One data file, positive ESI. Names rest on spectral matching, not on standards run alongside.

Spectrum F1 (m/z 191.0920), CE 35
56.0491, 4.11% "C3H6N+" / 66.0622, 0.69% / 81.0442, 37.13% "C4H5N2+" / 93.0442, 3.53% "C5H5N2+" / 99.0549, 1.43% / 107.0477, 0.74% / 108.0550, 41.46% "C5H6N3+" / 118.9574, 0.69% / 119.0596, 0.91% / 133.0628, 4.37% "C7H7N3+•" / 148.0732, 1.14% / 148.0863, 5.94% "C8H10N3+" / 161.0702, 0.85% / 163.0968, 1.67% "C8H11N4+" / 164.0810, 0.73% / 172.0456, 0.70% / 176.0685, 1.72% / 191.0919, 100.00% "C9H11N4O+ (precursor)"
Assignment: Composition C9H11N4O+; not identified further. Retention 2.9 min.

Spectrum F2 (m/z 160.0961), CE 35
56.0492, 100.00% "C3H6N+" / 57.0572, 2.96% / 58.0648, 65.77% "C3H8N+" / 71.0488, 6.34% "C4H7O+" / 72.0805, 8.14% "C4H10N+" / 74.0597, 13.68% "C3H8NO+" / 86.0596, 3.88% / 92.0522, 3.50% / 96.0440, 3.12% / 99.0436, 18.95% "C5H7O2+" / 100.0752, 5.39% "C5H10NO+" / 114.0910, 7.02% "C6H12NO+" / 144.0691, 3.50% / 160.0961, 49.41% "C7H14NO3+ (precursor)"
Assignment: Ion C7H14NO3+, likely [M+H]+ of C7H13NO3; structure open. Retention 3.0 min.

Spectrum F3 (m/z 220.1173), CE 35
63.9249, 6.98% / 67.0537, 11.98% / 78.0907, 10.01% / 83.9326, 8.21% / 90.0545, 100.00% "C3H8NO2+" / 98.0230, 13.31% "C4H4NO2+" / 116.0338, 21.75% "C4H6NO3+" / 124.0751, 26.34% "C7H10NO+" / 184.0961, 14.05% "C9H14NO3+" / 202.1070, 25.02% "C9H16NO4+" / 220.1178, 11.49% "C9H18NO5+ (precursor)"
Assignment: Formula C9H17NO5, ion [M+H]+. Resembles pantothenic acid (CC(C)(CO)C(O)C(=O)NCCC(=O)O) but not peak for peak; possibly an isomer. Retention 3.0 min.

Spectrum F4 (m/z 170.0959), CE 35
65.0382, 1.56% "C5H5+" / 70.0647, 1.53% "C4H8N+" / 86.0960, 0.59% / 91.0537, 0.67% "C7H7+" / 92.0489, 2.22% "C6H6N+" / 93.0569, 1.15% "C6H7N+•" / 104.0491, 0.62% "C7H6N+" / 110.0596, 2.38% / 127.0540, 0.57% "C10H7+" / 128.0615, 9.84% "C10H8+•" / 129.0697, 0.86% "C10H9+" / 145.0643, 2.05% / 154.0645, 3.27% "C11H8N+" / 155.0598, 1.03% / 155.0722, 3.24% "C11H9N+•" / 168.0802, 0.86% / 170.0957, 100.00% "C12H12N+ (precursor)"
Assignment: Composition C12H12N+; not identified further. Retention 3.0 min.

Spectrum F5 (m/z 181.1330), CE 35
82.0647, 5.86% "C5H8N+" / 104.0220, 2.25% / 108.0676, 6.82% / 109.0754, 5.67% "C6H9N2+" / 123.0911, 99.61% "C7H11N2+" / 124.0990, 9.38% / 137.1067, 3.52% / 181.1328, 100.00% "C10H17N2O+ (precursor)"
Assignment: Ion C10H17N2O+, likely [M+H]+ of C10H16N2O; structure open. Retention 3.0 min.

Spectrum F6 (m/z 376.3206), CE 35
67.0539, 10.86% "C5H7+" / 81.0695, 28.56% "C6H9+" / 95.0850, 26.42% "C7H11+" / 107.0851, 13.17% "C8H11+" / 109.1007, 24.68% "C8H13+" / 121.1006, 15.44% "C9H13+" / 135.1162, 23.49% "C10H15+" / 149.1317, 27.78% "C11H17+" / 161.1321, 9.78% "C12H17+" / 163.1477, 10.02% "C12H19+" / 177.1629, 8.74% "C13H21+" / 195.1370, 15.25% "C12H19O2+" / 254.7255, 7.76% / 263.1984, 10.01% "C17H27O2+" / 323.2723, 11.30% "C24H35+" / 341.2828, 7.80% "C24H37O+" / 359.2938, 54.10% "C24H39O2+" / 376.3206, 100.00% "C24H42NO2+ (precursor)"
Assignment: Composition C24H42NO2+; not identified further. Retention 3.0 min.

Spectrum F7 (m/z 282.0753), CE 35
134.0958, 1.65% / 180.0800, 5.67% "C13H10N+" / 188.0333, 1.30% / 190.0644, 1.35% / 207.0671, 2.67% / 208.0748, 17.05% "C14H10NO+" / 209.1186, 1.43% / 234.0392, 1.16% / 236.0692, 5.63% "C15H10NO2+" / 237.9398, 1.08% / 264.0644, 100.00% "C16H10NO3+" / 282.0748, 12.63% "C16H12NO4+ (precursor)"
Assignment: Ion C16H12NO4+, likely [M+H]+ of C16H11NO4; structure open. Retention 3.0 min.

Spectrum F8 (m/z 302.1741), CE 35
72.0802, 3.27% "C4H10N+" / 130.0644, 7.59% "C9H8N+" / 162.0908, 3.35% "C10H12NO+" / 170.0954, 5.08% "C12H12N+" / 174.0904, 30.44% "C11H12NO+" / 176.1061, 3.50% "C11H14NO+" / 188.1059, 6.75% "C12H14NO+" / 200.1054, 4.79% "C13H14NO+" / 202.1221, 3.47% "C13H16NO+" / 214.1216, 16.69% "C14H16NO+" / 221.1352, 2.26% / 228.1370, 8.39% "C15H18NO+" / 242.1526, 2.69% "C16H20NO+" / 272.1269, 6.03% "C16H18NO3+" / 284.1635, 2.50% "C18H22NO2+" / 284.2934, 3.21% / 300.2709, 2.42% / 302.1737, 100.00% "C18H24NO3+ (precursor)"
Assignment: Composition C18H24NO3+; not identified further. Retention 3.0 min.

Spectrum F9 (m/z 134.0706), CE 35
56.0492, 0.93% "C3H6N+" / 66.0335, 1.98% "C4H4N+" / 93.0443, 16.52% "C5H5N2+" / 94.0521, 1.61% / 107.0600, 0.67% "C6H7N2+" / 111.0546, 1.29% / 122.9627, 0.59% / 134.0707, 100.00% "C7H8N3+ (precursor)"
Assignment: Composition C7H8N3+; not identified further. Retention 3.0 min.

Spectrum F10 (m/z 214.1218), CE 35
59.0488, 15.43% "C3H7O+" / 91.0537, 9.85% "C7H7+" / 93.0694, 17.88% "C7H9+" / 94.0646, 45.24% "C6H8N+" / 95.0488, 5.42% "C6H7O+" / 101.0592, 7.50% / 103.0537, 11.21% "C8H7+" / 121.0642, 100.00% "C8H9O+" / 139.0988, 3.55% / 144.0802, 12.42% "C10H10N+" / 154.0970, 7.54% / 156.0802, 26.39% "C11H10N+" / 170.0959, 13.53% "C12H12N+" / 179.1025, 3.29% / 182.0918, 7.51% / 191.1206, 4.11% / 214.1217, 81.20% "C14H16NO+ (precursor)"
Assignment: Composition C14H16NO+; not identified further. Retention 3.0 min.

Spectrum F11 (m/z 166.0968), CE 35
54.9579, 2.82% / 68.0490, 9.34% "C4H6N+" / 72.0440, 7.59% "C3H6NO+" / 95.0598, 56.59% "C5H7N2+" / 96.0438, 27.73% "C5H6NO+" / 110.0590, 3.29% "C6H8NO+" / 120.0801, 18.81% / 124.0864, 7.72% "C6H10N3+" / 125.1067, 3.62% / 138.1020, 6.43% "C7H12N3+" / 148.0751, 9.86% / 148.1117, 3.27% / 166.0968, 100.00% "C8H12N3O+ (precursor)"
Assignment: Ion C8H12N3O+, likely [M+H]+ of C8H11N3O; structure open. Retention 3.0 min.

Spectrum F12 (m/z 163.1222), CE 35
81.9703, 5.52% / 91.0536, 19.36% "C7H7+" / 92.9716, 5.31% / 95.0487, 6.20% / 103.0538, 5.65% "C8H7+" / 105.0693, 55.42% "C8H9+" / 132.0800, 8.61% "C9H10N+" / 146.0955, 7.64% "C10H12N+" / 147.0911, 7.84% "C9H11N2+" / 163.1222, 100.00% "C10H15N2+ (precursor)"
Assignment: Ion C10H15N2+, likely [M+H]+ of C10H14N2; structure open. Retention 3.0 min.

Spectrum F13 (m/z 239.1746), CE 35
72.0973, 2.00% / 75.0400, 2.01% / 81.0694, 2.35% "C6H9+" / 89.0592, 11.10% / 109.0754, 5.64% "C6H9N2+" / 116.0650, 1.97% / 123.0910, 4.39% "C7H11N2+" / 124.0989, 1.98% / 133.0853, 5.31% / 137.1067, 6.93% "C8H13N2+" / 138.1144, 7.15% / 142.8932, 2.27% / 151.1222, 2.19% "C9H15N2+" / 158.8524, 1.91% / 164.1300, 3.67% / 193.1692, 19.09% "C12H21N2+" / 221.1639, 53.42% "C13H21N2O+" / 239.1745, 100.00% "C13H23N2O2+ (precursor)"
Assignment: Ion C13H23N2O2+, likely [M+H]+ of C13H22N2O2; structure open. Retention 3.0 min.
Candidates for C13H22N2O2 [M+H]+, with the chance of each: 10-(1H-imidazol-5-yl)decanoic acid, O=C(O)CCCCCCCCCc1cnc[nH]1, p=0.28; 9-(1-methylimidazol-2-yl)nonanoic acid, Cn1ccnc1CCCCCCCCC(=O)O, p=0.08; none of these, p=0.64

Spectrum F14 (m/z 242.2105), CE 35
55.0538, 12.85% "C4H7+" / 67.0536, 12.31% "C5H7+" / 70.0649, 16.36% "C4H8N+" / 70.9748, 11.81% / 83.9339, 12.51% / 84.0440, 48.07% "C4H6NO+" / 86.0959, 36.55% "C5H12N+" / 121.0644, 14.66% "C8H9O+" / 182.1896, 100.00% "C12H24N+" / 197.1279, 43.07% / 242.2106, 91.85% "C14H28NO2+ (precursor)"
Assignment: Composition C14H28NO2+; not identified further. Retention 3.0 min.

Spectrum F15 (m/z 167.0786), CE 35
52.9619, 8.75% / 84.9592, 51.07% / 86.0840, 10.10% / 102.9697, 12.19% / 107.0598, 87.70% "C6H7N2+" / 115.0282, 10.17% / 138.1138, 9.92% / 149.0701, 11.91% / 167.0787, 100.00% "C6H12N2NaO2+ (precursor)"
Assignment: Ion C6H12N2NaO2+, likely [M+Na]+ of C6H12N2O2; structure open. Class: Carboxylic acids and derivatives. Another ion of the same compound would help confirm this. Retention 3.0 min.

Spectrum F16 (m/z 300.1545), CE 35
70.0648, 2.19% / 71.9075, 1.68% / 82.0646, 2.60% / 84.0804, 3.74% / 89.0592, 11.83% "C4H9O2+" / 128.0700, 100.00% "C6H10NO2+" / 133.0854, 8.53% "C6H13O3+" / 145.0969, 2.42% / 156.0648, 4.02% "C7H10NO3+" / 171.0757, 2.00% / 173.1691, 1.84% / 195.8599, 1.82% / 241.1177, 2.37% / 254.2876, 1.81% / 268.1282, 3.09% / 269.1129, 6.28% / 283.1744, 4.03% / 289.2475, 2.09%
Assignment: Ion C13H22N3O5+, likely [M+H]+ of C13H21N3O5; structure open. Class: Carboxylic acids and derivatives. Retention 3.1 min.

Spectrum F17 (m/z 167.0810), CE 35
71.0738, 2.46% / 74.0977, 2.04% / 80.0490, 12.93% "C5H6N+" / 81.0444, 7.50% "C4H5N2+" / 82.0521, 4.49% / 84.9592, 6.34% / 91.0537, 2.64% / 97.0756, 7.20% "C5H9N2+" / 98.0593, 2.89% / 102.9955, 2.32% / 107.0599, 17.64% "C6H7N2+" / 125.0704, 100.00% "C6H9N2O+" / 126.0544, 15.21% "C6H8NO2+" / 149.0705, 3.85% / 167.0809, 82.08% "C8H11N2O2+ (precursor)"
Assignment: Ion C8H11N2O2+, likely [M+H]+ of C8H10N2O2; structure open. Retention 3.1 min.
Candidates for C8H10N2O2 [M+H]+, with the chance of each: N-(5-methyl-6-oxo-1H-pyridin-3-yl)acetamide, CC(=O)Nc1c[nH]c(=O)c(C)c1, p=0.45; N-(4-methyl-6-oxo-1H-pyridin-3-yl)acetamide, CC(=O)Nc1c[nH]c(=O)cc1C, p=0.04; none of these, p=0.51

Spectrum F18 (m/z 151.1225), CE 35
59.9581, 2.32% / 68.0491, 1.69% "C4H6N+" / 89.0592, 2.94% / 93.8663, 1.69% / 94.0283, 3.77% / 109.0755, 8.47% "C6H9N2+" / 110.0833, 4.69% / 123.0912, 1.65% "C7H11N2+" / 136.0992, 3.41% "C8H12N2+•" / 151.1224, 100.00% "C9H15N2+ (precursor)"
Assignment: Composition C9H15N2+; not identified further. Retention 3.1 min.

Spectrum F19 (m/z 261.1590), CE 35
91.0538, 9.56% "C7H7+" / 105.0694, 20.89% "C8H9+" / 158.0957, 9.02% "C11H12N+" / 243.1484, 31.79% "C15H19N2O+" / 243.7899, 5.68% / 261.1589, 100.00% "C15H21N2O2+ (precursor)"
Assignment: Ion C15H21N2O2+, likely [M+H]+ of C15H20N2O2; structure open. Retention 3.1 min.

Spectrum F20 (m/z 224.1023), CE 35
68.0491, 17.66% "C4H6N+" / 135.8298, 6.64% / 164.0812, 100.00% "C8H10N3O+" / 178.0968, 12.71% "C9H12N3O+" / 196.1792, 6.86% / 206.0916, 38.57% "C10H12N3O2+" / 224.1019, 42.50% "C10H14N3O3+ (precursor)"
Assignment: Composition C10H14N3O3+; not identified further. Retention 3.1 min.
Candidates for C10H13N3O3 [M+H]+, with the chance of each: Nc1nc(C2CC2)[nH]c(=O)c1CCC(=O)O, p=0.14; none of these, p=0.86

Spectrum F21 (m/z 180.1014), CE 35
70.0147, 4.01% / 97.0756, 8.53% / 106.0647, 7.93% "C7H8N+" / 124.0752, 10.89% "C7H10NO+" / 134.0958, 100.00% "C9H12N+" / 138.0656, 9.28% / 162.0908, 50.98% "C10H12NO+" / 180.1012, 26.10% "C10H14NO2+ (precursor)"
Assignment: Ion C10H14NO2+, likely [M+H]+ of C10H13NO2; structure open. Retention 3.1 min.

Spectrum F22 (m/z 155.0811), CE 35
67.0540, 25.90% "C5H7+" / 68.0491, 37.45% "C4H6N+" / 70.0649, 28.98% "C4H8N+" / 71.0601, 27.34% "C3H7N2+" / 73.0756, 34.28% "C3H9N2+" / 103.8610, 24.41% / 109.0757, 24.33% "C6H9N2+" / 117.0641, 28.86% / 137.0703, 32.81% "C7H9N2O+" / 155.0810, 100.00% "C7H11N2O2+ (precursor)"
Assignment: Composition C7H11N2O2+; not identified further. Retention 3.1 min.

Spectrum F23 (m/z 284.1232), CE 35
68.0491, 20.74% "C4H6N+" / 70.0648, 9.89% "C4H8N+" / 86.0596, 39.72% "C4H8NO+" / 89.0592, 2.60% / 108.1317, 2.74% / 114.0544, 100.00% "C5H8NO2+" / 126.0544, 6.18% "C6H8NO2+" / 142.0492, 41.77% "C6H8NO3+" / 171.0757, 13.59% "C7H11N2O3+" / 199.0704, 11.63% "C8H11N2O4+" / 222.7726, 2.90% / 256.1280, 6.55% "C11H18N3O4+" / 266.1129, 14.29% "C12H16N3O4+" / 284.1242, 4.87% "C12H18N3O5+ (precursor)"
Assignment: Ion C12H18N3O5+, likely [M+H]+ of C12H17N3O5; structure open. Retention 3.1 min.
Candidates for C12H17N3O5 [M+H]+, with the chance of each: O=CN1CC(O)CC1C(=O)NCC(=O)N1CCCC1=O (in silico), p=0.08; O=C1NCC(=O)N2CC(O)CC2C(=O)N2CC(O)CC12 (in silico), p=0.03; none of these, p=0.89

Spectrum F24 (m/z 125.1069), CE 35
54.9365, 1.11% / 56.0491, 4.70% "C3H6N+" / 65.0546, 1.05% / 69.0444, 3.00% "C3H5N2+" / 70.0648, 2.49% "C4H8N+" / 81.0445, 2.60% "C4H5N2+" / 82.0522, 39.97% / 83.0600, 12.59% "C4H7N2+" / 95.0599, 4.86% "C5H7N2+" / 96.0678, 14.71% / 97.0756, 1.77% "C5H9N2+" / 107.0599, 1.29% / 109.0755, 15.64% "C6H9N2+" / 110.0833, 12.27% / 111.0396, 0.99% / 125.1068, 100.00% "C7H13N2+ (precursor)"
Assignment: Composition C7H13N2+; not identified further. Retention 3.1 min.

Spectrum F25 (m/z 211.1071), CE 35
54.9655, 3.10% / 56.0492, 6.59% "C3H6N+" / 57.0332, 4.49% "C3H5O+" / 68.0493, 3.57% "C4H6N+" / 70.0648, 16.19% "C4H8N+" / 81.0695, 5.33% "C6H9+" / 82.0648, 7.70% "C5H8N+" / 86.0596, 14.61% "C4H8NO+" / 98.0595, 5.89% "C5H8NO+" / 110.0595, 5.38% "C6H8NO+" / 114.0543, 9.63% "C5H8NO2+" / 137.1067, 12.39% "C8H13N2+" / 153.1013, 3.12% "C8H13N2O+" / 165.1016, 9.60% "C9H13N2O+" / 193.0961, 7.93% "C10H13N2O2+" / 196.0834, 5.81% "C9H12N2O3+•" / 211.1070, 100.00% "C10H15N2O3+ (precursor)"
Assignment: Composition C10H15N2O3+; not identified further. Class: Carboxylic acids and derivatives. Retention 3.1 min.
Candidates for C10H14N2O3 [M+H]+, with the chance of each: Pelopurin A, O=C1C2CCCN2C(=O)C2(O)CCCN12, p=0.24; Cyclic-Pro-hyp, O=C1C2CC(O)CN2C(=O)C2CCCN12, p=0.23; O=C1C2C(O)CCN2C(=O)C2CCCN12 (in silico), p=0.08; none of these, p=0.45

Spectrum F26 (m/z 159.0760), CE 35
54.0336, 4.94% "C3H4N+" / 55.0175, 48.93% "C3H3O+" / 55.0539, 36.99% "C4H7+" / 56.0492, 50.83% "C3H6N+" / 70.0648, 28.05% "C4H8N+" / 72.0440, 3.52% / 81.0443, 44.14% "C4H5N2+" / 91.0538, 16.83% / 98.0596, 100.00% "C5H8NO+" / 100.0388, 5.08% "C4H6NO2+" / 100.0752, 28.93% "C5H10NO+" / 102.0586, 2.19% / 114.0544, 4.74% "C5H8NO2+" / 115.0862, 3.78% / 118.0645, 11.96%
Assignment: Composition C6H11N2O3+; not identified further. Retention 3.1 min.
Candidates for C6H10N2O3 [M+H]+, with the chance of each: (5-oxopyrrolidin-2-yl)methylcarbamic acid, O=C(O)NCC1CCC(=O)N1, p=0.08; 3-(2-oxo-1,3-oxazolidin-5-yl)propanamide, NC(=O)CCC1CNC(=O)O1, p=0.05; (6-oxopiperidin-3-yl)carbamic acid, O=C(O)NC1CCC(=O)NC1, p=0.03; none of these, p=0.84

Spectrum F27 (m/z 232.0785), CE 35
81.0331, 1.84% "C5H5O+" / 107.0486, 1.06% "C7H7O+" / 144.0436, 0.86% / 146.0591, 0.95% "C9H8NO+" / 150.0127, 1.71% / 151.0208, 0.83% / 155.9626, 0.50% / 156.0438, 0.54% / 162.0365, 0.53% / 163.0204, 3.13% "C9H7OS+" / 190.0313, 22.25% "C10H8NOS+" / 191.0392, 9.36% "C10H9NOS+•" / 198.0897, 0.62% / 199.0985, 0.88% / 204.0466, 1.35% "C11H10NOS+" / 217.0552, 0.77% / 232.0782, 100.00% "C13H14NOS+ (precursor)"
Assignment: Composition C13H14NOS+; not identified further. Retention 3.1 min.

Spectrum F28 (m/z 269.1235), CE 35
56.0492, 6.21% "C3H6N+" / 63.8903, 2.03% / 70.0648, 100.00% "C4H8N+" / 82.0742, 1.81% / 99.0548, 13.90% "C4H7N2O+" / 105.0975, 2.29% / 127.0496, 13.38% "C5H7N2O2+" / 128.0700, 3.44% / 145.0603, 8.89% "C5H9N2O3+" / 155.0444, 4.50% "C6H7N2O3+" / 224.1021, 9.85% "C10H14N3O3+" / 252.0954, 2.32%
Assignment: Ion C11H17N4O4+, likely [M+H]+ of C11H16N4O4; structure open. Retention 3.1 min.
Candidates for C11H16N4O4 [M+H]+, with the chance of each: CN1CC(=O)N(CC(=O)N2CCCC2C(N)=O)C1=O (in silico), p=0.16; none of these, p=0.84

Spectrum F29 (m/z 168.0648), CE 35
72.9462, 5.21% / 94.0644, 6.75% "C6H8N+" / 96.0438, 10.28% "C5H6NO+" / 102.8651, 6.93% / 104.0490, 15.77% "C7H6N+" / 120.1444, 5.43% / 122.0595, 100.00% "C7H8NO+" / 126.0546, 11.32% "C6H8NO2+" / 150.0543, 75.34% "C8H8NO2+" / 168.0649, 30.42% "C8H10NO3+ (precursor)"
Assignment: Ion C8H10NO3+, likely [M+H]+ of C8H9NO3; structure open. Class: Pyridines and derivatives. Retention 3.2 min.
Candidates for C8H9NO3 [M+H]+, with the chance of each: Pyridoxal, Cc1ncc(CO)c(C=O)c1O, p=0.10; none of these, p=0.90

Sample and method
Organism: Homo sapiens
Mass spectrometer: Obitrap ID-X Tribrid
Sample metadata: time: 219 days post-mortem; method: HILIC, positive ESI, metabolomics; material: tibial bone; decomposition stage: Skeletonised; clinical group: deceased body donor
Dataset: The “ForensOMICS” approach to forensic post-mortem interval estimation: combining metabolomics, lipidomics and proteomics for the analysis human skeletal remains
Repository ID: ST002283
